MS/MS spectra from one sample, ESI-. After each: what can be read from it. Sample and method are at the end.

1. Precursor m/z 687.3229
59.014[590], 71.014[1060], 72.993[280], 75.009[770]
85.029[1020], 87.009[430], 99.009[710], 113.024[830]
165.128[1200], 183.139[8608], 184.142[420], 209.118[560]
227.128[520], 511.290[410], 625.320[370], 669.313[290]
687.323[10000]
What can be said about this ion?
Likely formula C33H52O15 ([M-H]-, ion C33H51O15-). CE 27.5.
Peak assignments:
  59.014 = C2H3O2-
  71.014 = C3H3O2-
  75.009 = C2H3O3-
  85.029 = C4H5O2-
  87.009 = C3H3O3-
  99.009 = C4H3O3-
  113.024 = C5H5O3-
  165.128 = C11H17O-
  183.139 = C11H19O2-
  209.118 = C12H17O3-
  227.128 = C12H19O4-
  687.323 = C33H51O15- (precursor)

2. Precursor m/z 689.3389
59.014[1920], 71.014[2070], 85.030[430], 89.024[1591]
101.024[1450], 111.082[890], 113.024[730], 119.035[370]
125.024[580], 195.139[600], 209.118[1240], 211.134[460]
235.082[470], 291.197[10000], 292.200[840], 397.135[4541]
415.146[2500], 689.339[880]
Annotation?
Composition C33H53O15-; not identified further. Class: Fatty Acyls. CE 27.5.
Peak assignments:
  59.014 = C2H3O2-
  71.014 = C3H3O2-
  85.030 = C4H5O2-
  89.024 = C3H5O3-
  101.024 = C4H5O3-
  111.082 = C7H11O-
  113.024 = C5H5O3-
  125.024 = C6H5O3-
  195.139 = C12H19O2-
  209.118 = C12H17O3-
  211.134 = C12H19O3-
  235.082 = C9H15O7-
  291.197 = C18H27O3-
  397.135 = C15H25O12-
  415.146 = C15H27O13-
  689.339 = C33H53O15- (precursor)

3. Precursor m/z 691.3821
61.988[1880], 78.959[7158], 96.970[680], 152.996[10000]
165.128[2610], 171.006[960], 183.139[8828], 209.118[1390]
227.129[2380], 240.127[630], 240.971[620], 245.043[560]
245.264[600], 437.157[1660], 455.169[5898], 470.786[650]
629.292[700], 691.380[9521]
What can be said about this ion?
Composition C34H60O12P-; not identified further. CE 27.5.
Peak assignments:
  78.959 = O3P-
  96.970 = H2O4P-
  152.996 = C3H6O5P-
  165.128 = C11H17O-
  171.006 = C3H8O6P-
  183.139 = C11H19O2-
  209.118 = C12H17O3-
  227.129 = C12H19O4-
  245.043 = C6H14O8P-
  437.157 = C18H30O10P-
  455.169 = C18H32O11P-
  691.380 = C34H60O12P- (precursor)

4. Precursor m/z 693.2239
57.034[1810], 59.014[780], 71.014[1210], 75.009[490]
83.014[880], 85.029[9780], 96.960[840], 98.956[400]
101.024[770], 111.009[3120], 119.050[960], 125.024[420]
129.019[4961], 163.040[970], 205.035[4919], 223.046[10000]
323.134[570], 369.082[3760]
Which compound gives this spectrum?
Ion C29H41O19-; neutral C29H42O19, RDBE 9; structure open. CE 27.5.
Peak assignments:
  57.034 = C3H5O-
  59.014 = C2H3O2-
  71.014 = C3H3O2-
  75.009 = C2H3O3-
  83.014 = C4H3O2-
  85.029 = C4H5O2-
  101.024 = C4H5O3-
  111.009 = C5H3O3-
  119.050 = C8H7O-
  125.024 = C6H5O3-
  129.019 = C5H5O4-
  163.040 = C9H7O3-
  205.035 = C7H9O7-
  223.046 = C7H11O8-
  323.134 = C13H23O9-
  369.082 = C16H17O10-

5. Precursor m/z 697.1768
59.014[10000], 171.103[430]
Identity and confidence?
Formula C34H34O16 ([M-H]-), rings plus double bonds: 18. No structure assigned. CE 27.5.
Peak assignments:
  59.014 = C2H3O2-
  171.103 = C9H15O3-

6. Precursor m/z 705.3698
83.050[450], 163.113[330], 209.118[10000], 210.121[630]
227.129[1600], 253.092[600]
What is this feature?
Tentative composition C34H57O15-. CE 27.5.
Peak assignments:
  83.050 = C5H7O-
  209.118 = C12H17O3-
  227.129 = C12H19O4-
  253.092 = C9H17O8-

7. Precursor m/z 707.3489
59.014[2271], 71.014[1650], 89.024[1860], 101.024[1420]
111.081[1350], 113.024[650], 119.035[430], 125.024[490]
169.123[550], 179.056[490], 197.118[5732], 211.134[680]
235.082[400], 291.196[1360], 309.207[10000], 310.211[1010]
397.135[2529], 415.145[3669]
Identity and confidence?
Tentative composition C33H55O16-. CE 27.5.
Peak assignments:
  59.014 = C2H3O2-
  71.014 = C3H3O2-
  89.024 = C3H5O3-
  101.024 = C4H5O3-
  111.081 = C7H11O-
  113.024 = C5H5O3-
  119.035 = C4H7O4-
  125.024 = C6H5O3-
  169.123 = C10H17O2-
  179.056 = C6H11O6-
  197.118 = C11H17O3-
  211.134 = C12H19O3-
  235.082 = C9H15O7-
  291.196 = C18H27O3-
  309.207 = C18H29O4-
  397.135 = C15H25O12-
  415.145 = C15H27O13-

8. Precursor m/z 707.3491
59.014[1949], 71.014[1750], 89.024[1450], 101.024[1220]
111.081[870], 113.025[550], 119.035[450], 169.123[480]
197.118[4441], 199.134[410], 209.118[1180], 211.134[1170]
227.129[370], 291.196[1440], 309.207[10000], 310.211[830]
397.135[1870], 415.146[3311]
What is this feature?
Tentative composition C33H55O16-. CE 27.5.
Peak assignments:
  59.014 = C2H3O2-
  71.014 = C3H3O2-
  89.024 = C3H5O3-
  101.024 = C4H5O3-
  111.081 = C7H11O-
  113.025 = C5H5O3-
  119.035 = C4H7O4-
  169.123 = C10H17O2-
  197.118 = C11H17O3-
  199.134 = C11H19O3-
  209.118 = C12H17O3-
  211.134 = C12H19O3-
  291.196 = C18H27O3-
  309.207 = C18H29O4-
  397.135 = C15H25O12-
  415.146 = C15H27O13-

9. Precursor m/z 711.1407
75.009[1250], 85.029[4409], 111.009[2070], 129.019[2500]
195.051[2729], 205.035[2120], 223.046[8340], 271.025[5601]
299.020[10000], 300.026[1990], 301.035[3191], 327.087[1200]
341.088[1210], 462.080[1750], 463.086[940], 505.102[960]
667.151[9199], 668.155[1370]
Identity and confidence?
[M-H]- of C30H32O20: quercetin 3-O-(6''-malonyl-glucoside) 7-O-glucoside, O=C(O)CC(=O)OCC1OC(Oc2c(-c3ccc(O)c(O)c3)oc3cc(OC4OC(CO)C(O)C(O)C4O)cc(O)c3c2=O)C(O)C(O)C1O, or an isomer much like it. Class: Flavonoids. CE 27.5.
Possible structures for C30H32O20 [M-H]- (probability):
  0.15 quercetin 3-O-(6''-malonyl-glucoside) 7-O-glucoside, O=C(O)CC(=O)OCC1OC(Oc2c(-c3ccc(O)c(O)c3)oc3cc(OC4OC(CO)C(O)C(O)C4O)cc(O)c3c2=O)C(O)C(O)C1O
  0.08 O=C(O)CC(=O)OCC1OC(Oc2c(-c3ccc(OC4OC(CO)C(O)C(O)C4O)c(O)c3)oc3cc(O)cc(O)c3c2=O)C(O)C(O)C1O
  0.77 not listed
Peak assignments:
  75.009 = C2H3O3-
  85.029 = C4H5O2-
  111.009 = C5H3O3-
  129.019 = C5H5O4-
  195.051 = C6H11O7-
  205.035 = C7H9O7-
  223.046 = C7H11O8-
  327.087 = C18H15O6-
  341.088 = C15H17O9-
  462.080 = C21H18O12-•
  505.102 = C23H21O13-
  667.151 = C29H31O18- loss of CO2

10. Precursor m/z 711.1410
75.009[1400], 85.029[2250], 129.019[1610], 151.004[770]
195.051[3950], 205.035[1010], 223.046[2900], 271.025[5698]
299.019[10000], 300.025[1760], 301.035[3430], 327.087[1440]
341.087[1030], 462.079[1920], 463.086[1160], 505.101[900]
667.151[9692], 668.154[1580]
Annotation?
[M-H]- of C30H32O20: quercetin 3-O-(6''-malonyl-glucoside) 7-O-glucoside, O=C(O)CC(=O)OCC1OC(Oc2c(-c3ccc(O)c(O)c3)oc3cc(OC4OC(CO)C(O)C(O)C4O)cc(O)c3c2=O)C(O)C(O)C1O, or an isomer much like it. CE 27.5.
Possible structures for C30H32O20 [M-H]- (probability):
  0.15 quercetin 3-O-(6''-malonyl-glucoside) 7-O-glucoside, O=C(O)CC(=O)OCC1OC(Oc2c(-c3ccc(O)c(O)c3)oc3cc(OC4OC(CO)C(O)C(O)C4O)cc(O)c3c2=O)C(O)C(O)C1O
  0.08 O=C(O)CC(=O)OCC1OC(Oc2c(-c3ccc(OC4OC(CO)C(O)C(O)C4O)c(O)c3)oc3cc(O)cc(O)c3c2=O)C(O)C(O)C1O
  0.77 not listed
Peak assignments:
  75.009 = C2H3O3-
  85.029 = C4H5O2-
  129.019 = C5H5O4-
  195.051 = C6H11O7-
  205.035 = C7H9O7-
  223.046 = C7H11O8-
  301.035 = C15H9O7-
  327.087 = C18H15O6-
  341.087 = C15H17O9-
  505.101 = C23H21O13-
  667.151 = C29H31O18- loss of CO2

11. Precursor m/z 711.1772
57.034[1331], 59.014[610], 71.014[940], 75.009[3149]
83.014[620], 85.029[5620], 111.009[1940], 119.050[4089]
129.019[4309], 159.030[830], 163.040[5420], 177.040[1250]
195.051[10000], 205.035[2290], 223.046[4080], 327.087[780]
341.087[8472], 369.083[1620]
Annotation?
Likely formula C31H36O19 ([M-H]-, ion C31H35O19-). CE 27.5.
Peak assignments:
  57.034 = C3H5O-
  59.014 = C2H3O2-
  71.014 = C3H3O2-
  75.009 = C2H3O3-
  83.014 = C4H3O2-
  85.029 = C4H5O2-
  111.009 = C5H3O3-
  119.050 = C8H7O-
  129.019 = C5H5O4-
  159.030 = C6H7O5-
  163.040 = C9H7O3-
  177.040 = C6H9O6-
  195.051 = C6H11O7-
  205.035 = C7H9O7-
  223.046 = C7H11O8-
  341.087 = C15H17O9-
  369.083 = C16H17O10-

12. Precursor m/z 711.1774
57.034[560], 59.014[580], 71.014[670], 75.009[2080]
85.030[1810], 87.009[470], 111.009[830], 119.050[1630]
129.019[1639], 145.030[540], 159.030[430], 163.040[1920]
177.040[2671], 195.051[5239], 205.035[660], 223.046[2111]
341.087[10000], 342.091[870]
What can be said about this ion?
Likely formula C31H36O19 ([M-H]-, ion C31H35O19-). CE 27.5.
Peak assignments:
  57.034 = C3H5O-
  59.014 = C2H3O2-
  71.014 = C3H3O2-
  75.009 = C2H3O3-
  85.030 = C4H5O2-
  87.009 = C3H3O3-
  111.009 = C5H3O3-
  119.050 = C8H7O-
  129.019 = C5H5O4-
  145.030 = C9H5O2-
  159.030 = C6H7O5-
  163.040 = C9H7O3-
  177.040 = C6H9O6-
  195.051 = C6H11O7-
  205.035 = C7H9O7-
  223.046 = C7H11O8-
  341.087 = C15H17O9-

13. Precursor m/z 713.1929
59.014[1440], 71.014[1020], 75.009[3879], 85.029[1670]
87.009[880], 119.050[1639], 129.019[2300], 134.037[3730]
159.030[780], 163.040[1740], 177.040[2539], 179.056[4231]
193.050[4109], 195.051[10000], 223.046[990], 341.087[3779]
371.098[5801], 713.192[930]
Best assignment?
Composition C31H37O19-; not identified further. CE 27.5.
Peak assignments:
  59.014 = C2H3O2-
  71.014 = C3H3O2-
  75.009 = C2H3O3-
  85.029 = C4H5O2-
  87.009 = C3H3O3-
  119.050 = C8H7O-
  129.019 = C5H5O4-
  134.037 = C8H6O2-•
  159.030 = C6H7O5-
  163.040 = C9H7O3-
  177.040 = C6H9O6-
  179.056 = C6H11O6-
  193.050 = C10H9O4-
  195.051 = C6H11O7-
  223.046 = C7H11O8-
  341.087 = C15H17O9-
  371.098 = C16H19O10-
  713.192 = C31H37O19- (precursor)

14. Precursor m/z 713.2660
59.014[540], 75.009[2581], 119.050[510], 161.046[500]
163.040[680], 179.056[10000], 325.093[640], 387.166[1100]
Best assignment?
Composition C33H45O17-; not identified further. CE 27.5.
Peak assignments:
  59.014 = C2H3O2-
  75.009 = C2H3O3-
  119.050 = C8H7O-
  161.046 = C6H9O5-
  163.040 = C9H7O3-
  179.056 = C6H11O6-
  325.093 = C15H17O8-
  387.166 = C18H27O9-

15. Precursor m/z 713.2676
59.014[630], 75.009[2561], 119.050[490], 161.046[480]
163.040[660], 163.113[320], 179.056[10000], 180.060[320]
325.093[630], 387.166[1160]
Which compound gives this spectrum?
Composition C33H45O17-; not identified further. CE 27.5.
Peak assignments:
  59.014 = C2H3O2-
  75.009 = C2H3O3-
  119.050 = C8H7O-
  161.046 = C6H9O5-
  163.040 = C9H7O3-
  179.056 = C6H11O6-
  325.093 = C15H17O8-
  387.166 = C18H27O9-

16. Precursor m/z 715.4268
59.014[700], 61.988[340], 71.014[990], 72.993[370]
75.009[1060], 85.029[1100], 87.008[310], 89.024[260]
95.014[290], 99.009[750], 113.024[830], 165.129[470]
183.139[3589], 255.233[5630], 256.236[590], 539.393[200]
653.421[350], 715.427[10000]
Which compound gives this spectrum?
Likely formula C37H64O13 ([M-H]-, ion C37H63O13-). CE 27.5.
Peak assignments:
  59.014 = C2H3O2-
  71.014 = C3H3O2-
  72.993 = C2HO3-
  75.009 = C2H3O3-
  85.029 = C4H5O2-
  87.008 = C3H3O3-
  89.024 = C3H5O3-
  95.014 = C5H3O2-
  99.009 = C4H3O3-
  113.024 = C5H5O3-
  165.129 = C11H17O-
  183.139 = C11H19O2-
  255.233 = C16H31O2-
  715.427 = C37H63O13- (precursor)

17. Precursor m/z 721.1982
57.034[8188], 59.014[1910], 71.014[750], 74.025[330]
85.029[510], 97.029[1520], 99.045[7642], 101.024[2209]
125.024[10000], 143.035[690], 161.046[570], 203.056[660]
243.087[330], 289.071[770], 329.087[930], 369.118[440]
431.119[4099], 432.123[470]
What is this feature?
Composition C33H37O18-; not identified further. CE 27.5.
Peak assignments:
  57.034 = C3H5O-
  59.014 = C2H3O2-
  71.014 = C3H3O2-
  85.029 = C4H5O2-
  97.029 = C5H5O2-
  99.045 = C5H7O2-
  101.024 = C4H5O3-
  125.024 = C6H5O3-
  143.035 = C6H7O4-
  161.046 = C6H9O5-
  203.056 = C8H11O6-
  289.071 = C15H13O6-
  431.119 = C18H23O12-

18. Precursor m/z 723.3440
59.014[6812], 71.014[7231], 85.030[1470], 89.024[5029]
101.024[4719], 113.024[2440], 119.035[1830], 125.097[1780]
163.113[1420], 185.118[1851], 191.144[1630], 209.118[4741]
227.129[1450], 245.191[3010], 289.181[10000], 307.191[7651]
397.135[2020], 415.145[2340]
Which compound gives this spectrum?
Tentative composition C33H55O17-. CE 27.5.
Peak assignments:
  59.014 = C2H3O2-
  71.014 = C3H3O2-
  85.030 = C4H5O2-
  89.024 = C3H5O3-
  101.024 = C4H5O3-
  113.024 = C5H5O3-
  119.035 = C4H7O4-
  125.097 = C8H13O-
  163.113 = C11H15O-
  185.118 = C10H17O3-
  191.144 = C13H19O-
  209.118 = C12H17O3-
  227.129 = C12H19O4-
  245.191 = C17H25O-
  289.181 = C18H25O3-
  307.191 = C18H27O4-
  397.135 = C15H25O12-
  415.145 = C15H27O13-

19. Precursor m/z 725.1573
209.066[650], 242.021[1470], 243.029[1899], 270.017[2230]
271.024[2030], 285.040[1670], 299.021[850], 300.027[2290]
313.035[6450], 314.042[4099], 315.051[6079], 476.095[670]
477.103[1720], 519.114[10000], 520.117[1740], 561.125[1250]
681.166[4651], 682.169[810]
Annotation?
Likely formula C31H34O20 ([M-H]-, ion C31H33O20-). Class: Flavonoids. CE 27.5.
Peak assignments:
  209.066 = C7H13O7-
  243.029 = C13H7O5-
  285.040 = C15H9O6-
  300.027 = C15H8O7-•
  313.035 = C16H9O7-
  315.051 = C16H11O7-
  519.114 = C24H23O13-
  561.125 = C26H25O14-
  681.166 = C30H33O18- loss of CO2

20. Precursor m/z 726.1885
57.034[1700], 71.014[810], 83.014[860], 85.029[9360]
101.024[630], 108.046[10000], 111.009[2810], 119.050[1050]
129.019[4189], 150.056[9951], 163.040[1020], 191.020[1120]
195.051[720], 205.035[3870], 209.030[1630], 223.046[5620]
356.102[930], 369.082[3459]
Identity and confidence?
Level 4: C31H37NO19 | [M-H]-. CE 27.5.
Peak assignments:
  57.034 = C3H5O-
  71.014 = C3H3O2-
  83.014 = C4H3O2-
  85.029 = C4H5O2-
  101.024 = C4H5O3-
  108.046 = C6H6NO-
  111.009 = C5H3O3-
  119.050 = C8H7O-
  129.019 = C5H5O4-
  150.056 = C8H8NO2-
  163.040 = C9H7O3-
  191.020 = C6H7O7-
  195.051 = C6H11O7-
  205.035 = C7H9O7-
  209.030 = C6H9O8-
  223.046 = C7H11O8-
  369.082 = C16H17O10-

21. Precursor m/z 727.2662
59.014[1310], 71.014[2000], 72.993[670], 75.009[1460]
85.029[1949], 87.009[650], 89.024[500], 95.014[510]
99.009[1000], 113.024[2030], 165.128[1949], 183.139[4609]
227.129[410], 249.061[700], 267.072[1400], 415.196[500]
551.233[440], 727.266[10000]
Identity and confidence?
Tentative composition C30H47O20-. CE 27.5.
Peak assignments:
  59.014 = C2H3O2-
  71.014 = C3H3O2-
  72.993 = C2HO3-
  75.009 = C2H3O3-
  85.029 = C4H5O2-
  87.009 = C3H3O3-
  89.024 = C3H5O3-
  95.014 = C5H3O2-
  99.009 = C4H3O3-
  113.024 = C5H5O3-
  165.128 = C11H17O-
  183.139 = C11H19O2-
  227.129 = C12H19O4-
  249.061 = C9H13O8-
  267.072 = C9H15O9-
  727.266 = C30H47O20- (precursor)

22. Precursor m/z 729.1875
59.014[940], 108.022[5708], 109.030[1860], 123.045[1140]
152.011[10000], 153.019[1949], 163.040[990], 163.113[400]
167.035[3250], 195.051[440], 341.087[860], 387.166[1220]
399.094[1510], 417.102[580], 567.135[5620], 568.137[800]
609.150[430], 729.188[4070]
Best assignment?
Likely formula C31H38O20 ([M-H]-, ion C31H37O20-). CE 27.5.
Peak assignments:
  59.014 = C2H3O2-
  108.022 = C6H4O2-•
  109.030 = C6H5O2-
  123.045 = C7H7O2-
  152.011 = C7H4O4-•
  153.019 = C7H5O4-
  163.040 = C9H7O3-
  163.113 = C11H15O-
  167.035 = C8H7O4-
  195.051 = C6H11O7-
  387.166 = C18H27O9-
  399.094 = C17H19O11-
  567.135 = C25H27O15-
  729.188 = C31H37O20- (precursor)

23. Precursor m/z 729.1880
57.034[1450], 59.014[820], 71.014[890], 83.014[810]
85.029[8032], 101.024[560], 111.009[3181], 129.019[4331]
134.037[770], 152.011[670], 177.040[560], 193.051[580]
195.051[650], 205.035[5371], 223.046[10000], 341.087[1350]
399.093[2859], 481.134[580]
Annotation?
Likely formula C31H38O20 ([M-H]-, ion C31H37O20-). CE 27.5.
Peak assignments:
  57.034 = C3H5O-
  59.014 = C2H3O2-
  71.014 = C3H3O2-
  83.014 = C4H3O2-
  85.029 = C4H5O2-
  101.024 = C4H5O3-
  111.009 = C5H3O3-
  129.019 = C5H5O4-
  177.040 = C6H9O6-
  193.051 = C10H9O4-
  195.051 = C6H11O7-
  205.035 = C7H9O7-
  223.046 = C7H11O8-
  341.087 = C15H17O9-
  399.093 = C17H19O11-

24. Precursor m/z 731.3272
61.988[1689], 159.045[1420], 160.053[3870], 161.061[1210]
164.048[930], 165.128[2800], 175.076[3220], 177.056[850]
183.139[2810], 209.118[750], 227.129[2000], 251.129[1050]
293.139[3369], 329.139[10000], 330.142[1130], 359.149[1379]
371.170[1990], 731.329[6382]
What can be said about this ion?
Composition C38H51O14-; not identified further. Class: Lignan glycosides. CE 27.5.
Peak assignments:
  159.045 = C10H7O2-
  160.053 = C10H8O2-•
  161.061 = C10H9O2-
  165.128 = C11H17O-
  175.076 = C11H11O2-
  177.056 = C10H9O3-
  183.139 = C11H19O2-
  209.118 = C12H17O3-
  227.129 = C12H19O4-
  251.129 = C14H19O4-
  293.139 = C16H21O5-
  329.139 = C19H21O5-
  731.329 = C38H51O14- (precursor)

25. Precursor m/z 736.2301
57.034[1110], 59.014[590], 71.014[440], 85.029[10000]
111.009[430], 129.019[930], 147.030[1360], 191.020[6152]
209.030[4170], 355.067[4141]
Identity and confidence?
The ion is best explained as C30H42NO20-. CE 27.5.
Peak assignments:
  57.034 = C3H5O-
  59.014 = C2H3O2-
  71.014 = C3H3O2-
  85.029 = C4H5O2-
  111.009 = C5H3O3-
  129.019 = C5H5O4-
  147.030 = C5H7O5-
  191.020 = C6H7O7-
  209.030 = C6H9O8-
  355.067 = C15H15O10-

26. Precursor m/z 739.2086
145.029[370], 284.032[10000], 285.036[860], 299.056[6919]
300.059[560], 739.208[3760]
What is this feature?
Likely formula C33H40O19 ([M-H]-, ion C33H39O19-). Class: Flavonoids. CE 27.5.
Peak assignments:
  284.032 = C15H8O6-•
  299.056 = C16H11O6-
  739.208 = C33H39O19- (precursor)

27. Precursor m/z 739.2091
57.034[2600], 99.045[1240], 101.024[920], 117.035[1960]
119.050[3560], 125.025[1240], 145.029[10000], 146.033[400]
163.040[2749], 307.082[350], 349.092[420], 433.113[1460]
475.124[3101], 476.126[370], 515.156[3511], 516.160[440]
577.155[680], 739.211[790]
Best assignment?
Likely formula C33H40O19 ([M-H]-, ion C33H39O19-). CE 27.5.
Peak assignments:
  57.034 = C3H5O-
  99.045 = C5H7O2-
  101.024 = C4H5O3-
  117.035 = C8H5O-
  119.050 = C8H7O-
  125.025 = C6H5O3-
  145.029 = C9H5O2-
  163.040 = C9H7O3-
  475.124 = C23H23O11-
  515.156 = C26H27O11-
  739.211 = C33H39O19- (precursor)

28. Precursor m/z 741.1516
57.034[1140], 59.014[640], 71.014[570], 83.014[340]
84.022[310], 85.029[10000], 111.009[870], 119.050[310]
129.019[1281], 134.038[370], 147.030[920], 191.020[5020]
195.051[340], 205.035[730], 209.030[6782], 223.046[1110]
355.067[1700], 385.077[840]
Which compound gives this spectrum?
Tentative composition C31H33O21-. CE 27.5.
Peak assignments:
  57.034 = C3H5O-
  59.014 = C2H3O2-
  71.014 = C3H3O2-
  85.029 = C4H5O2-
  111.009 = C5H3O3-
  129.019 = C5H5O4-
  147.030 = C5H7O5-
  191.020 = C6H7O7-
  205.035 = C7H9O7-
  209.030 = C6H9O8-
  223.046 = C7H11O8-
  355.067 = C15H15O10-
  385.077 = C16H17O11-

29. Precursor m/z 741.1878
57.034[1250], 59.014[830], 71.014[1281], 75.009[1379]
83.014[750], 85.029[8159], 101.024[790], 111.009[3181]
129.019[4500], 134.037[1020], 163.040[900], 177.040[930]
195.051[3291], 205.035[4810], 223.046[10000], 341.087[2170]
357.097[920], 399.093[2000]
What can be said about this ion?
Composition C32H37O20-; not identified further. CE 27.5.
Peak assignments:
  57.034 = C3H5O-
  59.014 = C2H3O2-
  71.014 = C3H3O2-
  75.009 = C2H3O3-
  83.014 = C4H3O2-
  85.029 = C4H5O2-
  101.024 = C4H5O3-
  111.009 = C5H3O3-
  129.019 = C5H5O4-
  134.037 = C8H6O2-•
  163.040 = C9H7O3-
  177.040 = C6H9O6-
  195.051 = C6H11O7-
  205.035 = C7H9O7-
  223.046 = C7H11O8-
  341.087 = C15H17O9-
  399.093 = C17H19O11-

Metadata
Species named by the depositors: Robinia pseudoacacia
Mass spectrometer: Q Exactive
Title: Reference metabolome of Robinia pseudoacacia, several tissues, redundant spectra removed
